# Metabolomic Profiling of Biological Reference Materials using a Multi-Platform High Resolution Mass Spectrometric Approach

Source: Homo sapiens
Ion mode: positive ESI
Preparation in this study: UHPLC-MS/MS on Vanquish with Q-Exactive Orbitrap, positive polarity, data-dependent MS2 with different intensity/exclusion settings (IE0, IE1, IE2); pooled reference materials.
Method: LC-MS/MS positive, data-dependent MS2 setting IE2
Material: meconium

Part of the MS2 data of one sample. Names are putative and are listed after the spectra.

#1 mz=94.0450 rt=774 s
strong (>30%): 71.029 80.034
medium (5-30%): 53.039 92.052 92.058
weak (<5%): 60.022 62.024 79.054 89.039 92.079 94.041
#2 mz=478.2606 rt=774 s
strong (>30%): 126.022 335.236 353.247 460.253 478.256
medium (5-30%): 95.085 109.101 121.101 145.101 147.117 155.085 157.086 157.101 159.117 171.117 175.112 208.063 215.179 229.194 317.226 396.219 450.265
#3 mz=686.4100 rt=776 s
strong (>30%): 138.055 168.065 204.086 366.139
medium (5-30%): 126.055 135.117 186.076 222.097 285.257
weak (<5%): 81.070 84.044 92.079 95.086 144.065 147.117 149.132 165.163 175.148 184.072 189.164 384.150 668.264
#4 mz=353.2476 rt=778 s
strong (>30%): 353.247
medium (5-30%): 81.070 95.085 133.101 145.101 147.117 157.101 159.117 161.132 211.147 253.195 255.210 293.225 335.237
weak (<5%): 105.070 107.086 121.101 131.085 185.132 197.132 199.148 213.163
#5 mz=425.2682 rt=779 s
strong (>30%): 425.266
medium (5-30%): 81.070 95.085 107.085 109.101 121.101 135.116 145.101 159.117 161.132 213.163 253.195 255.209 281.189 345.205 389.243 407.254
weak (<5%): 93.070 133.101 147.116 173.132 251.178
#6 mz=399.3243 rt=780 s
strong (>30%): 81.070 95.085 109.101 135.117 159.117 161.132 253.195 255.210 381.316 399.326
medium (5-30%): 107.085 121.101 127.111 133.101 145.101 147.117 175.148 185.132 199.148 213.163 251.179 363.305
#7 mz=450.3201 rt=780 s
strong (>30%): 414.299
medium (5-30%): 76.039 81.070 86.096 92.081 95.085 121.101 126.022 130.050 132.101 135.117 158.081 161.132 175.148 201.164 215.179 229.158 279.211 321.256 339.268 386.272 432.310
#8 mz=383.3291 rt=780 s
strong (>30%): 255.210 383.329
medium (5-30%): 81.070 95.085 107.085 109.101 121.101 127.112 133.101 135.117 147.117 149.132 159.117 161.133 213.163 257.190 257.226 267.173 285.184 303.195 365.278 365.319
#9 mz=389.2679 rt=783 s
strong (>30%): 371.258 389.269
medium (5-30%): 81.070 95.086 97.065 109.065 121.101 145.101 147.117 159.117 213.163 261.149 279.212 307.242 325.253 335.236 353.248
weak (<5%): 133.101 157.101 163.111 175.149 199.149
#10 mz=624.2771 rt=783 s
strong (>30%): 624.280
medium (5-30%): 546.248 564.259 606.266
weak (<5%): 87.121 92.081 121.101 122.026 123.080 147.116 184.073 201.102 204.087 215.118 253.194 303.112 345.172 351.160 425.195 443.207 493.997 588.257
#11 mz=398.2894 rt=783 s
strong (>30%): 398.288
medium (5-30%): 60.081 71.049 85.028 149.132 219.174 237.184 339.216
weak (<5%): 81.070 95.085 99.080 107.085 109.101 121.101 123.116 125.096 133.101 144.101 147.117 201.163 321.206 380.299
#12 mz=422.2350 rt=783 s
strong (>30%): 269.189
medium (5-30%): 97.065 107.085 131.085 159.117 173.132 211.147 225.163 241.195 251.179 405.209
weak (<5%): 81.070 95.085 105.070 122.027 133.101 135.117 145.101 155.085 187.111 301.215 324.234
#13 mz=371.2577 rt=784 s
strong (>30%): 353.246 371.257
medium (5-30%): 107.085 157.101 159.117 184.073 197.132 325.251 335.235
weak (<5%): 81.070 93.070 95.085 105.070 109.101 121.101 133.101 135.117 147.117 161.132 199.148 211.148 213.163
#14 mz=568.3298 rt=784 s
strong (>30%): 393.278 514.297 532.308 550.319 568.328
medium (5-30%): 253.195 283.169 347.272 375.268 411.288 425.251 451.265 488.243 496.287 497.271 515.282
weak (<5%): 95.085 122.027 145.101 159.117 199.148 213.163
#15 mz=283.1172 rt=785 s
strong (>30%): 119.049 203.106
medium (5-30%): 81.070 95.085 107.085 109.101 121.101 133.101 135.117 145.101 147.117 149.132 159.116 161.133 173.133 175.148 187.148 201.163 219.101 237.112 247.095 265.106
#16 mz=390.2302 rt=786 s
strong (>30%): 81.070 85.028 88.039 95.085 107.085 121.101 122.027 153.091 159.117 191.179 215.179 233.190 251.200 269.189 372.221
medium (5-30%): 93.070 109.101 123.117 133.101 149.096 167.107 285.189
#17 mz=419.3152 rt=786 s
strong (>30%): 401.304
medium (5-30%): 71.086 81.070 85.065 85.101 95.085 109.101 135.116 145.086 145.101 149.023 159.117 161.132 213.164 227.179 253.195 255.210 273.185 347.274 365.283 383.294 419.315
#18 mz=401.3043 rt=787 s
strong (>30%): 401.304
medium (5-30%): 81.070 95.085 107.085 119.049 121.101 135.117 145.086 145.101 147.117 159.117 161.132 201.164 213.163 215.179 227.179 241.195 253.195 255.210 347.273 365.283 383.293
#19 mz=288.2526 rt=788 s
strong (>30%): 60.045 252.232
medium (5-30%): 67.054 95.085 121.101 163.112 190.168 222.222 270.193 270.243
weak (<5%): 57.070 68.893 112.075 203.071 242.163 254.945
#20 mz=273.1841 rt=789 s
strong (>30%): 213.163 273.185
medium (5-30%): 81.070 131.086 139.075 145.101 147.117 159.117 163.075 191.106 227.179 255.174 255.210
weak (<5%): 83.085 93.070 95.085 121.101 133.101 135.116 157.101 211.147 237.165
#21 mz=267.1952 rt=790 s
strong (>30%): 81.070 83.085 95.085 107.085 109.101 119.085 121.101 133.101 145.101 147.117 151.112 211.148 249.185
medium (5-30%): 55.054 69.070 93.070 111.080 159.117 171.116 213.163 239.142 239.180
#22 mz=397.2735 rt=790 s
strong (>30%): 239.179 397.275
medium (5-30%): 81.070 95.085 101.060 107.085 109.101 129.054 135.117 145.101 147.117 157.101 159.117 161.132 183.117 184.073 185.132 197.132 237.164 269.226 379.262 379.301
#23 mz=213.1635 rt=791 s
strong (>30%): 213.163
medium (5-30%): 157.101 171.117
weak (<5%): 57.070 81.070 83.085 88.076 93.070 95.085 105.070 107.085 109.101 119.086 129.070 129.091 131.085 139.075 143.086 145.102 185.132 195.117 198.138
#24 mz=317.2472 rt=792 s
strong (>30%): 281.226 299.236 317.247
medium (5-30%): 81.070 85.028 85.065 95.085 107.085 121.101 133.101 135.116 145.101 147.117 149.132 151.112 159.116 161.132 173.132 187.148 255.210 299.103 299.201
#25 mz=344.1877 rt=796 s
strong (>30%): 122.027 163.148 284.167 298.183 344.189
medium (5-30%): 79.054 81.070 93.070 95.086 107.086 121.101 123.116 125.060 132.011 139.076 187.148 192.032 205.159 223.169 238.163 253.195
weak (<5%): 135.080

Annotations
1 (94.0450): No annotation.
2 (478.2606): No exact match. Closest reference: taurohyocholic acid, CC(CCC(=O)NCCS(=O)(=O)O)C1CCC2C3C(O)C(O)C4CC(O)CCC4(C)C3CCC12C ([M+H-2H2O]+ 480.2778), shifted by -2.0157 (-H2). Ion formula C26H40NO5S+. The scaffold is a hypothesis.
Fragment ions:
m/z 95.085 C7H11+
m/z 109.101 C8H13+
m/z 121.101 C9H13+
m/z 126.022 C2H8NO3S+
m/z 145.101 C11H13+
m/z 147.117 C11H15+
m/z 155.085 C12H11+
m/z 157.101 C12H13+
m/z 159.117 C12H15+
m/z 171.117 C13H15+
m/z 175.112 C12H15O+
m/z 208.063 C7H14NO4S+
m/z 215.179 C16H23+
m/z 317.226 C24H29+
m/z 335.236 C24H31O+
m/z 353.247 C24H33O2+
m/z 460.253 C26H38NO4S+
3 (686.4100): The ion is C35H60NO12+.
Fragment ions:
m/z 126.055 C6H8NO2+
m/z 135.117 C10H15+
m/z 138.055 C7H8NO2+
m/z 168.065 C8H10NO3+
m/z 186.076 C8H12NO4+
m/z 204.086 C8H14NO5+
m/z 222.097 C8H16NO6+
m/z 285.257 C21H33+
m/z 366.139 C14H24NO10+
4 (353.2476): The ion is C24H33O2+. Class: Steroids and steroid derivatives. May be an in-source fragment. May be an in-source fragment of 2.
Fragment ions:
m/z 81.070 C6H9+
m/z 95.085 C7H11+
m/z 105.070 C8H9+
m/z 107.086 C8H11+
m/z 121.101 C9H13+
m/z 131.085 C10H11+
m/z 133.101 C10H13+
m/z 145.101 C11H13+
m/z 147.117 C11H15+
m/z 157.101 C12H13+
m/z 159.117 C12H15+
m/z 161.132 C12H17+
m/z 185.132 C14H17+
m/z 197.132 C15H17+
m/z 199.148 C15H19+
m/z 211.147 C16H19+
m/z 213.163 C16H21+
m/z 253.195 C19H25+
m/z 255.210 C19H27+
m/z 293.225 C22H29+
m/z 335.237 C24H31O+
m/z 353.247 precursor
5 (425.2682): The ion is C27H37O4+. Class: Steroids and steroid derivatives. (p = 0.94).
Fragment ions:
m/z 81.070 C6H9+
m/z 93.070 C7H9+
m/z 95.085 C7H11+
m/z 107.085 C8H11+
m/z 109.101 C8H13+
m/z 121.101 C9H13+
m/z 133.101 C10H13+
m/z 135.116 C10H15+
m/z 145.101 C11H13+
m/z 147.116 C11H15+
m/z 159.117 C12H15+
m/z 161.132 C12H17+
m/z 173.132 C13H17+
m/z 213.163 C16H21+
m/z 251.178 C19H23+
m/z 253.195 C19H25+
m/z 255.209 C19H27+
m/z 281.189 C20H25O+
m/z 345.205 C21H29O4+
m/z 425.266 precursor
6 (399.3243): The ion is C27H43O2+. Class: Steroids and steroid derivatives. (p = 1.00).
Fragment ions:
m/z 81.070 C6H9+
m/z 95.085 C7H11+
m/z 107.085 C8H11+
m/z 109.101 C8H13+
m/z 121.101 C9H13+
m/z 127.111 C8H15O+
m/z 133.101 C10H13+
m/z 135.117 C10H15+
m/z 145.101 C11H13+
m/z 147.117 C11H15+
m/z 159.117 C12H15+
m/z 161.132 C12H17+
m/z 175.148 C13H19+
m/z 185.132 C14H17+
m/z 199.148 C15H19+
m/z 213.163 C16H21+
m/z 253.195 C19H25+
m/z 255.210 C19H27+
m/z 363.305 C27H39+
m/z 381.316 C27H41O+
m/z 399.326 precursor
7 (450.3201): C26H43NO5, [M+H]+: Glycoursodeoxycholic acid or an isomer (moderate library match). CC(CCC(=O)NCC(=O)O)C1CCC2C3C(O)CC4CC(O)CCC4(C)C3CCC12C Ambiguous: glycodeoxycholic acid (CC(CCC(=O)NCC(=O)O)C1CCC2C3CCC4CC(O)CCC4(C)C3CC(O)C12C) fits too. (Steroids and steroid derivatives).
Fragment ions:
m/z 76.039 C2H6NO2+
m/z 81.070 C6H9+
m/z 95.085 C7H11+
m/z 121.101 C9H13+
m/z 135.117 C10H15+
m/z 158.081 C7H12NO3+
m/z 161.132 C12H17+
m/z 175.148 C13H19+
m/z 201.164 C15H21+
m/z 215.179 C16H23+
m/z 229.158 C16H21O+
m/z 321.256 C24H33+
m/z 339.268 C24H35O+
m/z 414.299 C26H40NO3+
m/z 432.310 C26H42NO4+
8 (383.3291): The ion is C27H43O+. Class: Steroids and steroid derivatives. (p = 1.00).
Fragment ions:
m/z 81.070 C6H9+
m/z 95.085 C7H11+
m/z 107.085 C8H11+
m/z 109.101 C8H13+
m/z 121.101 C9H13+
m/z 127.112 C8H15O+
m/z 133.101 C10H13+
m/z 135.117 C10H15+
m/z 147.117 C11H15+
m/z 149.132 C11H17+
m/z 159.117 C12H15+
m/z 161.133 C12H17+
m/z 213.163 C16H21+
m/z 255.210 C19H27+
m/z 257.190 C18H25O+
m/z 257.226 C19H29+
m/z 365.319 C27H41+
m/z 383.329 precursor
9 (389.2679): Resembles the [M+H-H2O]+ spectrum of Deoxycholic acid (CC(CCC(=O)O)C1CCC2C3CCC4CC(O)CCC4(C)C3CC(O)C12C, m/z 375.2894); the precursor differs by +O -H2. That gives C24H37O4+. Treat the relationship as a lead only.
Fragment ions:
m/z 81.070 C6H9+
m/z 95.086 C7H11+
m/z 97.065 C6H9O+
m/z 109.065 C7H9O+
m/z 121.101 C9H13+
m/z 133.101 C10H13+
m/z 145.101 C11H13+
m/z 147.117 C11H15+
m/z 157.101 C12H13+
m/z 159.117 C12H15+
m/z 163.111 C11H15O+
m/z 175.149 C13H19+
m/z 325.253 C23H33O+
m/z 335.236 C24H31O+
m/z 353.248 C24H33O2+
m/z 371.258 C24H35O3+
m/z 389.269 precursor
10 (624.2771): No annotation.
11 (398.2894): [M+H]+ of CAR 15:2;O, C22H39NO5 (rule-based lipid annotation).
Fragment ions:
m/z 60.081 C3H10N+
m/z 71.049 C4H7O+
m/z 81.070 C6H9+
m/z 85.028 C4H5O2+
m/z 95.085 C7H11+
m/z 99.080 C6H11O+
m/z 107.085 C8H11+
m/z 109.101 C8H13+
m/z 121.101 C9H13+
m/z 123.116 C9H15+
m/z 125.096 C8H13O+
m/z 133.101 C10H13+
m/z 144.101 C7H14NO2+
m/z 147.117 C11H15+
m/z 149.132 C11H17+
m/z 201.163 C15H21+
m/z 219.174 C15H23O+
m/z 237.184 C15H25O2+
m/z 321.206 C19H29O4+
m/z 339.216 C19H31O5+
m/z 398.288 precursor
12 (422.2350): The ion is C23H36NO4S+. (p = 0.98).
Fragment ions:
m/z 97.065 C6H9O+
m/z 105.070 C8H9+
m/z 107.085 C8H11+
m/z 131.085 C10H11+
m/z 133.101 C10H13+
m/z 159.117 C12H15+
m/z 173.132 C13H17+
m/z 187.111 C13H15O+
m/z 211.147 C16H19+
m/z 225.163 C17H21+
m/z 241.195 C18H25+
m/z 251.179 C19H23+
m/z 269.189 C19H25O+
m/z 405.209 C23H33O4S+
13 (371.2577): The ion is C24H35O3+. Class: Steroids and steroid derivatives. Co-elutes with 9, which gives this ion as a fragment: possibly formed in the source.
Fragment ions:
m/z 81.070 C6H9+
m/z 93.070 C7H9+
m/z 95.085 C7H11+
m/z 105.070 C8H9+
m/z 107.085 C8H11+
m/z 109.101 C8H13+
m/z 121.101 C9H13+
m/z 133.101 C10H13+
m/z 135.117 C10H15+
m/z 147.117 C11H15+
m/z 157.101 C12H13+
m/z 159.117 C12H15+
m/z 161.132 C12H17+
m/z 197.132 C15H17+
m/z 199.148 C15H19+
m/z 211.148 C16H19+
m/z 213.163 C16H21+
m/z 325.251 C23H33O+
m/z 335.235 C24H31O+
m/z 353.246 C24H33O2+
m/z 371.257 precursor
14 (568.3298): Ion formula probably C30H50NO7S+. Class: Steroids and steroid derivatives.
Fragment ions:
m/z 95.085 C7H11+
m/z 122.027 C3H8NO2S+
m/z 145.101 C11H13+
m/z 159.117 C12H15+
m/z 199.148 C15H19+
m/z 213.163 C16H21+
m/z 253.195 C19H25+
m/z 283.169 C19H23O2+
m/z 375.268 C27H35O+
m/z 393.278 C27H37O2+
m/z 411.288 C27H39O3+
m/z 425.251 C27H37O2S+
m/z 451.265 C29H39O2S+
m/z 496.287 C30H42NO3S+
m/z 497.271 C30H41O4S+
m/z 514.297 C30H44NO4S+
m/z 515.282 C30H43O5S+
m/z 532.308 C30H46NO5S+
m/z 550.319 C30H48NO6S+
m/z 568.328 precursor
15 (283.1172): The ion is C14H19O6+.
Fragment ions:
m/z 81.070 C6H9+
m/z 95.085 C7H11+
m/z 107.085 C8H11+
m/z 109.101 C8H13+
m/z 119.049 C8H7O+
m/z 121.101 C9H13+
m/z 133.101 C10H13+
m/z 135.117 C10H15+
m/z 145.101 C11H13+
m/z 147.117 C11H15+
m/z 149.132 C11H17+
m/z 159.116 C12H15+
m/z 161.133 C12H17+
m/z 203.106 C13H15O2+
m/z 219.101 C13H15O3+
m/z 237.112 C13H17O4+
m/z 247.095 C14H15O4+
m/z 265.106 C14H17O5+
Structure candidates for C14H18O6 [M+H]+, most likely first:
CC1CCC2C(=O)C(=O)OC3OC4(C)CCC1C32OO4 0.08
7-methyladamantane-1,3,5-tricarboxylic acid, CC12CC3(C(=O)O)CC(C(=O)O)(C1)CC(C(=O)O)(C2)C3 0.05
none of these 0.87
16 (390.2302): C19H36NO5S+; most likely C19H35NO5S as [M+H]+. No structure assigned.
Fragment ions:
m/z 81.070 C6H9+
m/z 85.028 C4H5O2+
m/z 88.039 C3H6NO2+
m/z 93.070 C7H9+
m/z 95.085 C7H11+
m/z 107.085 C8H11+
m/z 109.101 C8H13+
m/z 121.101 C9H13+
m/z 122.027 C3H8NO2S+
m/z 123.117 C9H15+
m/z 133.101 C10H13+
m/z 149.096 C10H13O+
m/z 153.091 C9H13O2+
m/z 159.117 C12H15+
m/z 167.107 C10H15O2+
m/z 191.179 C14H23+
m/z 215.179 C16H23+
m/z 233.190 C16H25O+
m/z 251.200 C16H27O2+
m/z 372.221 C19H34NO4S+
17 (419.3152): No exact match. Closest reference: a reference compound, CC(CCC(O)CCO)C1CCC2C3C(O)CC4CC(O)CCC4(C)C3CC(O)C12C ([M+H-2H2O]+ 403.3207), shifted by +15.9949 (+O). That gives C26H43O4+. The link is tentative.
Fragment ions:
m/z 95.085 C7H11+
m/z 109.101 C8H13+
m/z 135.116 C10H15+
m/z 145.101 C11H13+
m/z 159.117 C12H15+
m/z 161.132 C12H17+
m/z 213.164 C16H21+
m/z 227.179 C17H23+
m/z 255.210 C19H27+
m/z 273.185 C18H25O2+
m/z 365.283 C26H37O+
m/z 383.294 C26H39O2+
m/z 401.304 C26H41O3+
m/z 419.315 precursor
18 (401.3043): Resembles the [M+H-2H2O]+ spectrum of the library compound (CC(CCC(O)CCO)C1CCC2C3C(O)CC4CC(O)CCC4(C)C3CC(O)C12C, m/z 403.3207); the precursor differs by -H2. Ion formula C26H41O3+. The scaffold is a hypothesis. Co-elutes with 17, which gives this ion as a fragment: possibly formed in the source.
Fragment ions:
m/z 95.085 C7H11+
m/z 107.085 C8H11+
m/z 121.101 C9H13+
m/z 135.117 C10H15+
m/z 145.101 C11H13+
m/z 147.117 C11H15+
m/z 159.117 C12H15+
m/z 161.132 C12H17+
m/z 201.164 C15H21+
m/z 213.163 C16H21+
m/z 215.179 C16H23+
m/z 227.179 C17H23+
m/z 241.195 C18H25+
m/z 253.195 C19H25+
m/z 255.210 C19H27+
m/z 347.273 C26H35+
m/z 365.283 C26H37O+
m/z 383.293 C26H39O2+
m/z 401.304 precursor
19 (288.2526): C16H34NO3+; most likely C16H33NO3 as [M+H]+. No structure assigned.
Fragment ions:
m/z 57.070 C4H9+
m/z 60.045 C2H6NO+
m/z 67.054 C5H7+
m/z 95.085 C7H11+
m/z 112.075 C6H10NO+
m/z 121.101 C9H13+
m/z 222.222 C15H28N+
m/z 252.232 C16H30NO+
m/z 270.243 C16H32NO2+
20 (273.1841): The ion is C18H25O2+.
Fragment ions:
m/z 81.070 C6H9+
m/z 83.085 C6H11+
m/z 93.070 C7H9+
m/z 95.085 C7H11+
m/z 121.101 C9H13+
m/z 131.086 C10H11+
m/z 133.101 C10H13+
m/z 135.116 C10H15+
m/z 139.075 C8H11O2+
m/z 145.101 C11H13+
m/z 147.117 C11H15+
m/z 157.101 C12H13+
m/z 159.117 C12H15+
m/z 163.075 C10H11O2+
m/z 191.106 C12H15O2+
m/z 211.147 C16H19+
m/z 213.163 C16H21+
m/z 227.179 C17H23+
m/z 255.174 C18H23O+
m/z 273.185 precursor
21 (267.1952): The ion is C16H27O3+. (p = 1.00).
Fragment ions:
m/z 55.054 C4H7+
m/z 69.070 C5H9+
m/z 81.070 C6H9+
m/z 83.085 C6H11+
m/z 93.070 C7H9+
m/z 95.085 C7H11+
m/z 107.085 C8H11+
m/z 109.101 C8H13+
m/z 111.080 C7H11O+
m/z 119.085 C9H11+
m/z 121.101 C9H13+
m/z 133.101 C10H13+
m/z 145.101 C11H13+
m/z 147.117 C11H15+
m/z 151.112 C10H15O+
m/z 171.116 C13H15+
m/z 213.163 C16H21+
m/z 249.185 C16H25O2+
22 (397.2735): Ion formula probably C26H37O3+. (p = 0.76).
Fragment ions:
m/z 81.070 C6H9+
m/z 95.085 C7H11+
m/z 101.060 C5H9O2+
m/z 107.085 C8H11+
m/z 109.101 C8H13+
m/z 129.054 C6H9O3+
m/z 135.117 C10H15+
m/z 145.101 C11H13+
m/z 147.117 C11H15+
m/z 157.101 C12H13+
m/z 159.117 C12H15+
m/z 161.132 C12H17+
m/z 183.117 C14H15+
m/z 185.132 C14H17+
m/z 197.132 C15H17+
m/z 237.164 C18H21+
m/z 239.179 C18H23+
m/z 269.226 C20H29+
m/z 379.262 C26H35O2+
m/z 397.275 precursor
23 (213.1635): The ion is C16H21+.
Fragment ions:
m/z 57.070 C4H9+
m/z 81.070 C6H9+
m/z 83.085 C6H11+
m/z 93.070 C7H9+
m/z 95.085 C7H11+
m/z 105.070 C8H9+
m/z 107.085 C8H11+
m/z 109.101 C8H13+
m/z 119.086 C9H11+
m/z 129.070 C10H9+
m/z 131.085 C10H11+
m/z 143.086 C11H11+
m/z 145.102 C11H13+
m/z 157.101 C12H13+
m/z 171.117 C13H15+
m/z 185.132 C14H17+
m/z 213.163 precursor
Structure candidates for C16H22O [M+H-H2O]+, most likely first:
1,4a-dimethyl-2,3,4,9,10,10a-hexahydrophenanthren-1-ol, CC1(O)CCCC2(C)c3ccccc3CCC12 0.13
1,1,4a-trimethyl-3,4,9,9a-tetrahydro-2H-fluoren-9-ol, CC1(C)CCCC2(C)c3ccccc3C(O)C12 0.07
2,4a-dimethyl-1,3,4,9,10,10a-hexahydrophenanthren-2-ol, CC1(O)CCC2(C)c3ccccc3CCC2C1 0.05
none of these 0.75
24 (317.2472): The ion is C21H33O2+. May be an in-source fragment. (p = 1.00).
Fragment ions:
m/z 81.070 C6H9+
m/z 85.028 C4H5O2+
m/z 85.065 C5H9O+
m/z 95.085 C7H11+
m/z 107.085 C8H11+
m/z 121.101 C9H13+
m/z 133.101 C10H13+
m/z 135.116 C10H15+
m/z 145.101 C11H13+
m/z 147.117 C11H15+
m/z 149.132 C11H17+
m/z 151.112 C10H15O+
m/z 159.116 C12H15+
m/z 161.132 C12H17+
m/z 173.132 C13H17+
m/z 187.148 C14H19+
m/z 255.210 C19H27+
m/z 281.226 C21H29+
m/z 299.236 C21H31O+
m/z 317.247 precursor
25 (344.1877): C17H30NO4S+; most likely C17H29NO4S as [M+H]+. No structure assigned.
Fragment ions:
m/z 79.054 C6H7+
m/z 81.070 C6H9+
m/z 93.070 C7H9+
m/z 95.086 C7H11+
m/z 107.086 C8H11+
m/z 121.101 C9H13+
m/z 122.027 C3H8NO2S+
m/z 123.116 C9H15+
m/z 125.060 C7H9O2+
m/z 132.011 C4H6NO2S+
m/z 135.080 C9H11O+
m/z 139.076 C8H11O2+
m/z 163.148 C12H19+
m/z 187.148 C14H19+
m/z 192.032 C6H10NO4S+
m/z 205.159 C14H21O+
m/z 223.169 C14H23O2+
m/z 284.167 C15H26NO2S+
m/z 298.183 C16H28NO2S+
m/z 344.189 precursor
